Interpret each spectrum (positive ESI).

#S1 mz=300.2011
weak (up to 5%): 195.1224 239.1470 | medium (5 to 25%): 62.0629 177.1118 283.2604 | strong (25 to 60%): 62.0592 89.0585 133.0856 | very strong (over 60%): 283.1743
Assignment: Ion formula C12H30NO7+; adduct and structure open. Class: Organooxygen compounds. Confidence 0.98. RT = 18.2 min.
Assigned peaks: 133.0856 C6H13O3+ | 283.1743 C12H27O7+ (loss of NH3)

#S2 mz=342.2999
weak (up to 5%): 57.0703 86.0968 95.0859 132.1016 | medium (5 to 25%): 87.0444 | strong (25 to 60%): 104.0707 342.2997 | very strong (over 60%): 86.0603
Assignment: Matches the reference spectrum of GABA-C16:0. Formula C20H39NO3, ion [M+H]+, structure CCCCCCCCCCCCCCCC(=O)NCCCC(=O)O. Alternative with the same formula: N-Stearoylglycine. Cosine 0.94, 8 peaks. RT = 18.3 min.
Assigned peaks: 57.0703 C4H9+ | 86.0603 C4H8NO+ | 87.0444 C4H7O2+ | 95.0859 C7H11+ | 104.0707 C4H10NO2+ | 342.2997 precursor

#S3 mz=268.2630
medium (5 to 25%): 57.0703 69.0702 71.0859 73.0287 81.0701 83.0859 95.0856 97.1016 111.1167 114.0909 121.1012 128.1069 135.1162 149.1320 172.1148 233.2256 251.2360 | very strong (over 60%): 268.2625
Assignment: Ion formula C17H34NO+; adduct and structure open. Confidence 0.98. RT = 18.3 min.
Assigned peaks: 57.0703 C4H9+ | 69.0702 C5H9+ | 71.0859 C5H11+ | 81.0701 C6H9+ | 83.0859 C6H11+ | 95.0856 C7H11+ | 97.1016 C7H13+ | 111.1167 C8H15+ | 114.0909 C6H12NO+ | 121.1012 C9H13+ | 128.1069 C7H14NO+ | 135.1162 C10H15+ | 233.2256 C17H29+ (loss of H2O + NH3) | 251.2360 C17H31O+ (loss of NH3) | 268.2625 precursor

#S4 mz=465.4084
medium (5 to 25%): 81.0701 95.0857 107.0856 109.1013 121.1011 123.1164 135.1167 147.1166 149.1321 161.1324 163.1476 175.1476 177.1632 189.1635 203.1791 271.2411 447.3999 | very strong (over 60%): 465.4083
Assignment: Ion formula probably C33H53O+. Another ion of the same compound would help confirm this. Confidence 0.74. RT = 18.3 min.
Assigned peaks: 81.0701 C6H9+ | 95.0857 C7H11+ | 107.0856 C8H11+ | 109.1013 C8H13+ | 121.1011 C9H13+ | 123.1164 C9H15+ | 135.1167 C10H15+ | 147.1166 C11H15+ | 149.1321 C11H17+ | 161.1324 C12H17+ | 163.1476 C12H19+ | 175.1476 C13H19+ | 177.1632 C13H21+ | 189.1635 C14H21+ | 203.1791 C15H23+ | 271.2411 C20H31+ | 465.4083 precursor

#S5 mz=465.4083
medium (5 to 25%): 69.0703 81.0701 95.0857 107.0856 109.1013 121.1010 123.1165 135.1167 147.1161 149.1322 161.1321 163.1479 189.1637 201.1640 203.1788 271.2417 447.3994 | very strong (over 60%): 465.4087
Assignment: Ion formula probably C33H53O+. Another ion of the same compound would help confirm this. Confidence 0.85. RT = 18.9 min.
Assigned peaks: 69.0703 C5H9+ | 81.0701 C6H9+ | 95.0857 C7H11+ | 107.0856 C8H11+ | 109.1013 C8H13+ | 121.1010 C9H13+ | 123.1165 C9H15+ | 135.1167 C10H15+ | 147.1161 C11H15+ | 149.1322 C11H17+ | 161.1321 C12H17+ | 163.1479 C12H19+ | 189.1637 C14H21+ | 201.1640 C15H21+ | 203.1788 C15H23+ | 271.2417 C20H31+ | 447.3994 C33H51+ (loss of H2O) | 465.4087 precursor

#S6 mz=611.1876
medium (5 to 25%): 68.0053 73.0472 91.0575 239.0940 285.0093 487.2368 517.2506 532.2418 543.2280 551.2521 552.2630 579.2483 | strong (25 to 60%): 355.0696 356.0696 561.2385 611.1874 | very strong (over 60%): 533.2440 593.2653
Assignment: Unassigned. RT = 19.0 min

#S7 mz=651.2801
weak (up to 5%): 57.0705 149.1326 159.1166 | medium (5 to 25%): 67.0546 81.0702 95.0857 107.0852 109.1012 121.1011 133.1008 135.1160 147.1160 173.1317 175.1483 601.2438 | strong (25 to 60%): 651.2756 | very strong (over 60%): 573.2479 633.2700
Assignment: Likely formula C37H38N4O7 ([M+H]+, ion C37H39N4O7+). Class: Tetrapyrroles and derivatives. Confidence 0.92. RT = 19.1 min.
Assigned peaks: 57.0705 C4H9+ | 67.0546 C5H7+ | 81.0702 C6H9+ | 95.0857 C7H11+ | 107.0852 C8H11+ | 109.1012 C8H13+ | 121.1011 C9H13+ | 133.1008 C10H13+ | 135.1160 C10H15+ | 147.1160 C11H15+ | 149.1326 C11H17+ | 159.1166 C12H15+ | 173.1317 C13H17+ | 175.1483 C13H19+ | 573.2479 C35H33N4O4+ (loss of C2H6O3) | 601.2438 C36H33N4O5+ (loss of CH6O2) | 633.2700 C37H37N4O6+ (loss of H2O) | 651.2756 precursor

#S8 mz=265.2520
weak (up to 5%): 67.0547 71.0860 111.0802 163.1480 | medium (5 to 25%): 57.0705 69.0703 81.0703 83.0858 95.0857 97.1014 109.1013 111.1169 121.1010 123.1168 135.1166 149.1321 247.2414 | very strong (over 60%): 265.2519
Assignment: Ion formula C18H33O+; adduct and structure open. Confidence 1.00. RT = 19.1 min.
Assigned peaks: 57.0705 C4H9+ | 67.0547 C5H7+ | 69.0703 C5H9+ | 71.0860 C5H11+ | 81.0703 C6H9+ | 83.0858 C6H11+ | 95.0857 C7H11+ | 97.1014 C7H13+ | 109.1013 C8H13+ | 111.0802 C7H11O+ | 111.1169 C8H15+ | 121.1010 C9H13+ | 123.1168 C9H15+ | 135.1166 C10H15+ | 149.1321 C11H17+ | 163.1480 C12H19+ | 247.2414 C18H31+ (loss of H2O) | 265.2519 precursor

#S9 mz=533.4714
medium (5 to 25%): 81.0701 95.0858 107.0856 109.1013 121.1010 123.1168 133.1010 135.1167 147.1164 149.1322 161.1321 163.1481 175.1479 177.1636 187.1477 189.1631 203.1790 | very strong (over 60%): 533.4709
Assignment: Formula only (level 4): ion C38H61O+; adduct uncertain. RT = 19.1 min.
Assigned peaks: 81.0701 C6H9+ | 95.0858 C7H11+ | 107.0856 C8H11+ | 109.1013 C8H13+ | 121.1010 C9H13+ | 123.1168 C9H15+ | 133.1010 C10H13+ | 135.1167 C10H15+ | 147.1164 C11H15+ | 149.1322 C11H17+ | 161.1321 C12H17+ | 163.1481 C12H19+ | 175.1479 C13H19+ | 177.1636 C13H21+ | 187.1477 C14H19+ | 189.1631 C14H21+ | 203.1790 C15H23+ | 533.4709 precursor

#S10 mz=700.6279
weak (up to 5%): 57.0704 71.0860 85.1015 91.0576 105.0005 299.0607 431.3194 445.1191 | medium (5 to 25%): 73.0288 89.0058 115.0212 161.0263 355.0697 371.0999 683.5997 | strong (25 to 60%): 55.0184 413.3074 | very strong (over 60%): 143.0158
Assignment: Unknown. RT = 19.2 min

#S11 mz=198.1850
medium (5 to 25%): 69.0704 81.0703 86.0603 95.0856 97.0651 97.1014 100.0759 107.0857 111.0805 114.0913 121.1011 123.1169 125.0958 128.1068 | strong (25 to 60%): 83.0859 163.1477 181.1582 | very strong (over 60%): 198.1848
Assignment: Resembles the [M+H-H2O]+ spectrum of 12-Hydroxy lauric acid (O=C(O)CCCCCCCCCCCO, m/z 199.1693); the precursor differs by +HN -O. That gives C12H24NO+. Probably O replaced by NH (such as acid to amide); the site is not known. RT = 19.6 min.
Assigned peaks: 69.0704 C5H9+ | 81.0703 C6H9+ | 83.0859 C6H11+ | 95.0856 C7H11+ | 97.0651 C6H9O+ | 97.1014 C7H13+ | 100.0759 C5H10NO+ (loss of C7H14) | 107.0857 C8H11+ (loss of C4H13NO) | 111.0805 C7H11O+ (loss of C5H13N) | 114.0913 C6H12NO+ (loss of C6H12) | 121.1011 C9H13+ (loss of C3H11NO) | 123.1169 C9H15+ (loss of C3H9NO) | 125.0958 C8H13O+ (loss of C4H11N) | 128.1068 C7H14NO+ (loss of C5H10) | 163.1477 C12H19+ (loss of H2O + NH3) | 181.1582 C12H21O+ (loss of NH3) | 198.1848 precursor

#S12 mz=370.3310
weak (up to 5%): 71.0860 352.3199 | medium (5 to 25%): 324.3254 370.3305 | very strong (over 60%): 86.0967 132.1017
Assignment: Likely formula C22H43NO3 ([M+H]+, ion C22H44NO3+). Class: Carboxylic acids and derivatives. Confidence 1.00. RT = 19.8 min.
Chance of each structure for C22H43NO3 [M+H]+: Leu-C16:0, CCCCCCCCCCCCCCCC(=O)NC(CC(C)C)C(=O)O, p=30% | N-Palmitoyl isoleucine, CCCCCCCCCCCCCCCC(=O)NC(C(=O)O)C(C)CC, p=9% | other, p=61%
Assigned peaks: 86.0967 C5H12N+ | 132.1017 C6H14NO2+ | 324.3254 C21H42NO+ (loss of CH2O2) | 370.3305 precursor

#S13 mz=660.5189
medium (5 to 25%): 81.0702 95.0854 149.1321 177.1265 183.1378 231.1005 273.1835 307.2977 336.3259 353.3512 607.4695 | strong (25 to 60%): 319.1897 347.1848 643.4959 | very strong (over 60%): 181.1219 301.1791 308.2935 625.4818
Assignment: Ion formula C40H70NO6+; adduct and structure open. Confidence 0.93. RT = 19.8 min.
Assigned peaks: 81.0702 C6H9+ | 95.0854 C7H11+ | 149.1321 C11H17+ | 177.1265 C12H17O+ | 181.1219 C11H17O2+ | 183.1378 C11H19O2+ | 231.1005 C14H15O3+ | 301.1791 C19H25O3+ | 308.2935 C20H38NO+ | 319.1897 C19H27O4+ | 336.3259 C22H42NO+ | 347.1848 C20H27O5+ | 625.4818 C40H65O5+ (loss of H2O + NH3)

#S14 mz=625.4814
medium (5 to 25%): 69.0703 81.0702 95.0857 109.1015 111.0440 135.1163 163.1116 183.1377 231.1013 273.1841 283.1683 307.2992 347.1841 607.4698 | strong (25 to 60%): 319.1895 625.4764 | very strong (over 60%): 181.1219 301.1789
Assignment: Ion formula probably C40H65O5+. Confidence 0.78. RT = 19.9 min.
Assigned peaks: 69.0703 C5H9+ | 81.0702 C6H9+ | 95.0857 C7H11+ | 109.1015 C8H13+ | 111.0440 C6H7O2+ | 135.1163 C10H15+ | 163.1116 C11H15O+ | 181.1219 C11H17O2+ | 183.1377 C11H19O2+ | 231.1013 C14H15O3+ | 273.1841 C18H25O2+ | 283.1683 C19H23O2+ | 301.1789 C19H25O3+ | 307.2992 C21H39O+ | 319.1895 C19H27O4+ | 347.1841 C20H27O5+ | 607.4698 C40H63O4+ (loss of H2O) | 625.4764 precursor

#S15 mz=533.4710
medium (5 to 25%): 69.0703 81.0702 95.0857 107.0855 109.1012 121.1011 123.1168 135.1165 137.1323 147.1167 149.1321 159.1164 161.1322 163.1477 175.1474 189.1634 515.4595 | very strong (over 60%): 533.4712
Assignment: Formula only (level 4): ion C38H61O+; adduct uncertain. RT = 19.9 min.
Assigned peaks: 69.0703 C5H9+ | 81.0702 C6H9+ | 95.0857 C7H11+ | 107.0855 C8H11+ | 109.1012 C8H13+ | 121.1011 C9H13+ | 123.1168 C9H15+ | 135.1165 C10H15+ | 137.1323 C10H17+ | 147.1167 C11H15+ | 149.1321 C11H17+ | 159.1164 C12H15+ | 161.1322 C12H17+ | 163.1477 C12H19+ | 175.1474 C13H19+ | 189.1634 C14H21+ | 515.4595 C38H59+ (loss of H2O) | 533.4712 precursor

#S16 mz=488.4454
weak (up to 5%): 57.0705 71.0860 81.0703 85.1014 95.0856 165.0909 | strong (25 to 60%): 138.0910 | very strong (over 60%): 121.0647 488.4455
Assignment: Ion formula C32H58NO2+; adduct and structure open. Class: Phenols. Confidence 1.00. RT = 19.9 min.
Assigned peaks: 121.0647 C8H9O+ | 138.0910 C8H12NO+ | 488.4455 precursor

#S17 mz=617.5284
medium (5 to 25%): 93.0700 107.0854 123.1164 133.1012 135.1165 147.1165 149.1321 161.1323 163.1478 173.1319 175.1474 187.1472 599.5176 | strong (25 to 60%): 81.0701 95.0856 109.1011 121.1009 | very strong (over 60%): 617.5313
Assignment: Level 4: C43H69O2+. RT = 20.5 min.
Assigned peaks: 81.0701 C6H9+ | 93.0700 C7H9+ | 95.0856 C7H11+ | 107.0854 C8H11+ | 109.1011 C8H13+ | 121.1009 C9H13+ | 123.1164 C9H15+ | 133.1012 C10H13+ | 135.1165 C10H15+ | 147.1165 C11H15+ | 149.1321 C11H17+ | 161.1323 C12H17+ | 163.1478 C12H19+ | 173.1319 C13H17+ | 175.1474 C13H19+ | 187.1472 C14H19+ | 599.5176 C43H67O+ (loss of H2O) | 617.5313 precursor

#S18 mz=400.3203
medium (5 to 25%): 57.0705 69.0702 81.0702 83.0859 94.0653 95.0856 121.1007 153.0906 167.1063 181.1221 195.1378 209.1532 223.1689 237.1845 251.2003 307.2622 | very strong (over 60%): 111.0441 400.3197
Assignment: Ion formula probably C26H42NO2+. Confidence 0.59. RT = 20.6 min.
Assigned peaks: 57.0705 C4H9+ | 69.0702 C5H9+ | 81.0702 C6H9+ | 83.0859 C6H11+ | 94.0653 C6H8N+ | 95.0856 C7H11+ | 111.0441 C6H7O2+ | 121.1007 C9H13+ | 153.0906 C9H13O2+ | 167.1063 C10H15O2+ | 181.1221 C11H17O2+ | 195.1378 C12H19O2+ | 209.1532 C13H21O2+ | 223.1689 C14H23O2+ | 237.1845 C15H25O2+ | 251.2003 C16H27O2+ | 307.2622 C20H35O2+ (loss of C6H7N) | 400.3197 precursor

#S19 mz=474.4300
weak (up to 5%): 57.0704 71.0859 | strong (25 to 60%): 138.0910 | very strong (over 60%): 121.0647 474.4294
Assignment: [M+H]+ of C31H55NO2; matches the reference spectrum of C(CCCCCCC)CCCCCCCCCCCCCCC(=O)NCCc1ccc(O)cc1. Chain, branch and double-bond positions are not determined. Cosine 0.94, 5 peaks. RT = 20.6 min.
Assigned peaks: 57.0704 C4H9+ | 71.0859 C5H11+ | 121.0647 C8H9O+ | 138.0910 C8H12NO+ | 474.4294 precursor

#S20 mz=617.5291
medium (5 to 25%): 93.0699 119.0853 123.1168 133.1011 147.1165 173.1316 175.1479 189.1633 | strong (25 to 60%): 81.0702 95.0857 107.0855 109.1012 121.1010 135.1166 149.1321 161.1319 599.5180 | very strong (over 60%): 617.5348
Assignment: Not annotated. RT = 20.7 min

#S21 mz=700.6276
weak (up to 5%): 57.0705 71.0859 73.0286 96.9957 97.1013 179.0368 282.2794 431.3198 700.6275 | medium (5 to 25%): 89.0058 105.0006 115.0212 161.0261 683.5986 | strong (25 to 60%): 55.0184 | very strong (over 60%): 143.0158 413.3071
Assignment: Unassigned. RT = 20.8 min

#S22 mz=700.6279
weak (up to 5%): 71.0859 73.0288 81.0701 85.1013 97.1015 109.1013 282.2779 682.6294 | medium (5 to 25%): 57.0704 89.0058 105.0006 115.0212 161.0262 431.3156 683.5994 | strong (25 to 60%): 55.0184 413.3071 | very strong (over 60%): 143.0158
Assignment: Unassigned. RT = 21.0 min

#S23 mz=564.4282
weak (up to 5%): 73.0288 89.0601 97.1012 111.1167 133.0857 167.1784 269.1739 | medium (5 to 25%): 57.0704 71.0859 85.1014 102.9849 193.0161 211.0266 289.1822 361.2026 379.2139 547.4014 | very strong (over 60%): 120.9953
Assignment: Ion formula C30H62NO6S+; adduct and structure open. Class: Carboxylic acids and derivatives. Confidence 0.98. RT = 21.1 min.
Assigned peaks: 57.0704 C4H9+ | 71.0859 C5H11+ | 85.1014 C6H13+ | 97.1012 C7H13+ | 102.9849 C3H3O2S+ | 120.9953 C3H5O3S+ | 193.0161 C6H9O5S+ | 211.0266 C6H11O6S+ | 379.2139 C18H35O6S+ | 547.4014 C30H59O6S+ (loss of NH3)

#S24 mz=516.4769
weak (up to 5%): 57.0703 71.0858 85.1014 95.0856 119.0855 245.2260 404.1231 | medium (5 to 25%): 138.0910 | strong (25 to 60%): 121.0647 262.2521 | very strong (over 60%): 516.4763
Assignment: Ion formula C34H62NO2+; adduct and structure open. Confidence 1.00. RT = 21.2 min.
Assigned peaks: 121.0647 C8H9O+ | 138.0910 C8H12NO+ | 262.2521 C18H32N+ | 516.4763 precursor

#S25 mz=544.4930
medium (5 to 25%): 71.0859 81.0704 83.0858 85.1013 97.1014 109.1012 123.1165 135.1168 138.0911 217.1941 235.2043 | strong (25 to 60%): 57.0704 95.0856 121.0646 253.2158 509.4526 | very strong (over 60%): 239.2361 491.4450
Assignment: Ion formula C32H66NO5+; adduct and structure open. Confidence 0.99. RT = 21.4 min.
Assigned peaks: 57.0704 C4H9+ | 71.0859 C5H11+ | 81.0704 C6H9+ | 83.0858 C6H11+ | 85.1013 C6H13+ | 95.0856 C7H11+ | 97.1014 C7H13+ | 109.1012 C8H13+ | 121.0646 C8H9O+ | 123.1165 C9H15+ | 135.1168 C10H15+ | 217.1941 C16H25+ | 239.2361 C16H31O+ | 253.2158 C16H29O2+ | 491.4450 C32H59O3+ (loss of 2 H2O + NH3)

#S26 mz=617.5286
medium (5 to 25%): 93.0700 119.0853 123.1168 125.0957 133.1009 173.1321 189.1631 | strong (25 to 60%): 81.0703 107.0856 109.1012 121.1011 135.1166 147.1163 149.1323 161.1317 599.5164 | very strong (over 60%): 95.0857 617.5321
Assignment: Precursor ion composition C43H69O2+; no structure assigned. RT = 21.6 min.
Assigned peaks: 81.0703 C6H9+ | 93.0700 C7H9+ | 95.0857 C7H11+ | 107.0856 C8H11+ | 109.1012 C8H13+ | 119.0853 C9H11+ | 121.1011 C9H13+ | 123.1168 C9H15+ | 125.0957 C8H13O+ | 133.1009 C10H13+ | 135.1166 C10H15+ | 147.1163 C11H15+ | 149.1323 C11H17+ | 161.1317 C12H17+ | 173.1321 C13H17+ | 189.1631 C14H21+ | 599.5164 C43H67O+ (loss of H2O) | 617.5321 precursor

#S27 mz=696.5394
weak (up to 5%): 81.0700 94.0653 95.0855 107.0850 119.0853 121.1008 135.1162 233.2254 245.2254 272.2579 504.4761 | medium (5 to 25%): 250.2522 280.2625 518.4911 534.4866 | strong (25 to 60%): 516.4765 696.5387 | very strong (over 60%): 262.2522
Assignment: Ion formula C40H74NO8+; adduct and structure open. Class: Sphingolipids. Confidence 1.00. RT = 21.9 min.
Assigned peaks: 250.2522 C17H32N+ | 262.2522 C18H32N+ | 272.2579 C16H34NO2+ | 280.2625 C18H34NO+ | 516.4765 C34H62NO2+ | 518.4911 C34H64NO2+ | 534.4866 C34H64NO3+ | 696.5387 precursor

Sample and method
Sample origin: Solanum
MS platform: Q Exactive Plus
Study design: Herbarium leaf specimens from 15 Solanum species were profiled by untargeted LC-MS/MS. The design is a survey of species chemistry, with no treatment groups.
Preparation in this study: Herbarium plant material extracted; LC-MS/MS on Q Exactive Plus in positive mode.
Material: herbarium plant specimen
Method: positive mode, Q Exactive Plus
Project: RFA Herbarium Solanum samples 2018
Accession: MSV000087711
